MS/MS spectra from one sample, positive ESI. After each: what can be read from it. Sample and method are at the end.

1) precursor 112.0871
112.0871 (100, C5H10N3+ (precursor)), 70.0658 (25, C4H8N+ loss of CH2N2), 71.0610 (14, C3H7N2+ loss of C2H3N), 96.0811 (10), 95.0607 (8, C5H7N2+ loss of NH3), 85.0765 (7, C4H9N2+ loss of HCN), 83.0609 (5, C4H7N2+ loss of CH3N), 68.0504 (4, C4H6N+ loss of CH4N2), 56.0506 (2, C3H6N+ loss of C2H4N2), 72.0814 (2, C4H10N+ loss of CN2), 54.0349 (2, C3H4N+ loss of C2H6N2), 94.0656 (2), 58.0662 (2, C3H8N+ loss of C2H2N2), 69.0454 (2, C3H5N2+ loss of C2H5N), 59.0614 (1, C2H7N2+ loss of C3H3N), 110.0715 (1), 97.0763 (1), 84.0816 (1), 84.0563 (1), 89.0026 (1)
Identity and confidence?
Ion formula C5H10N3+; adduct and structure open. Elutes at 7.3 min.

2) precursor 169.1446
111.0919 (100, C6H11N2+ loss of C2H6N2), 100.1124 (65, C6H14N+ loss of C2H3N3), 59.0611 (36, C2H7N2+), 124.0871 (30, C6H10N3+ loss of C2H7N), 169.1448 (25, C8H17N4+ (precursor)), 89.0714 (24), 110.0715 (19, C5H8N3+ loss of C3H9N), 84.0813 (19, C5H10N+ loss of C3H7N3), 85.0766 (17, C4H9N2+ loss of C4H8N2), 83.0610 (17, C4H7N2+ loss of C4H10N2), 113.1075 (16, C6H13N2+ loss of C2H4N2), 72.0815 (14, C4H10N+ loss of C4H7N3), 152.1181 (14, C8H14N3+ loss of NH3), 97.0763 (13, C5H9N2+ loss of C3H8N2), 109.0763 (13, C6H9N2+ loss of C2H8N2), 126.1025 (13, C6H12N3+ loss of C2H5N), 98.0714 (12, C4H8N3+ loss of C4H9N), 70.0658 (12, C4H8N+ loss of C4H9N3), 128.1182 (11, C6H14N3+ loss of C2H3N), 154.1339 (10), 72.0450 (10), 124.1124 (9)
Identity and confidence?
Ion formula C8H17N4+; adduct and structure open. Elutes at 7.2 min.

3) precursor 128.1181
111.0918 (100, C6H11N2+ loss of NH3), 70.0657 (55, C4H8N+ loss of C2H6N2), 85.0765 (37, C4H9N2+ loss of C2H5N), 59.0611 (17, C2H7N2+ loss of C4H7N), 128.1182 (13, C6H14N3+ (precursor)), 112.0951 (7), 60.0451 (6), 83.0608 (5, C4H7N2+ loss of C2H7N)
Best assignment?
Ion formula C6H14N3+; adduct and structure open. Elutes at 7.4 min.
Candidates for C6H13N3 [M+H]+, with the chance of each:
- 2-(2-methyl-4,5-dihydroimidazol-1-yl)ethanamine, CC1=NCCN1CCN: 10%
- none of these: 90%

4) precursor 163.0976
122.0713 (100, C6H8N3+ loss of C2H3N), 163.0976 (80, C8H11N4+ (precursor)), 123.0790 (43, C6H9N3+•), 82.0530 (39), 81.0452 (35, C4H5N2+ loss of C4H6N2), 54.0346 (28, C3H4N+), 136.0867 (25, C7H10N3+ loss of HCN), 124.0869 (22, C6H10N3+ loss of C2HN), 97.0763 (19, C5H9N2+ loss of C3H2N2), 123.0666 (18, C5H7N4+ loss of C3H4), 83.0608 (13, C4H7N2+ loss of C4H4N2), 140.0816 (13), 148.0867 (13), 95.0607 (13, C5H7N2+ loss of C3H4N2), 121.0761 (11, C7H9N2+ loss of CH2N2), 82.0405 (10, C3H4N3+ loss of C5H7N), 123.0747 (8), 107.0607 (7, C6H7N2+ loss of C2H4N2), 123.0917 (6, C7H11N2+ loss of CN2), 146.0710 (5, C8H8N3+ loss of NH3), 121.0636 (4), 110.0715 (4, C5H8N3+ loss of C3H3N)
Which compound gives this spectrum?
Ion formula C8H11N4+; adduct and structure open. Elutes at 7.3 min.

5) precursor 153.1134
112.0871 (100, C5H10N3+ loss of C2H3N), 153.1133 (69, C7H13N4+ (precursor)), 111.0919 (48, C6H11N2+ loss of CH2N2), 110.0715 (36, C5H8N3+ loss of C2H5N), 70.0658 (32, C4H8N+ loss of C3H5N3), 136.0869 (26, C7H10N3+ loss of NH3), 95.0608 (23, C5H7N2+ loss of C2H6N2), 85.0765 (15, C4H9N2+ loss of C3H4N2), 111.0793 (15), 114.1027 (14, C5H12N3+ loss of C2HN), 72.0814 (13, C4H10N+ loss of C3H3N3), 109.0763 (12, C6H9N2+ loss of CH4N2), 71.0610 (11, C3H7N2+ loss of C4H6N2), 97.0764 (10, C5H9N2+ loss of C2H4N2), 68.0501 (9, C4H6N+ loss of C3H7N3), 113.1075 (7, C6H13N2+ loss of CN2), 69.0454 (7, C3H5N2+ loss of C4H8N2), 113.0905 (6), 59.0611 (6, C2H7N2+ loss of C5H6N2), 83.0609 (6, C4H7N2+ loss of C3H6N2), 126.1027 (5, C6H12N3+ loss of HCN), 137.1071 (4)
What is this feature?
Ion formula C7H13N4+; adduct and structure open. Elutes at 7.3 min.

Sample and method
MS platform: Q Exactive
Study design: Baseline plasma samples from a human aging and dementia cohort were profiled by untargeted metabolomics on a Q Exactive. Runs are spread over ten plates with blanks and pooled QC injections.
Run type: blank
Title: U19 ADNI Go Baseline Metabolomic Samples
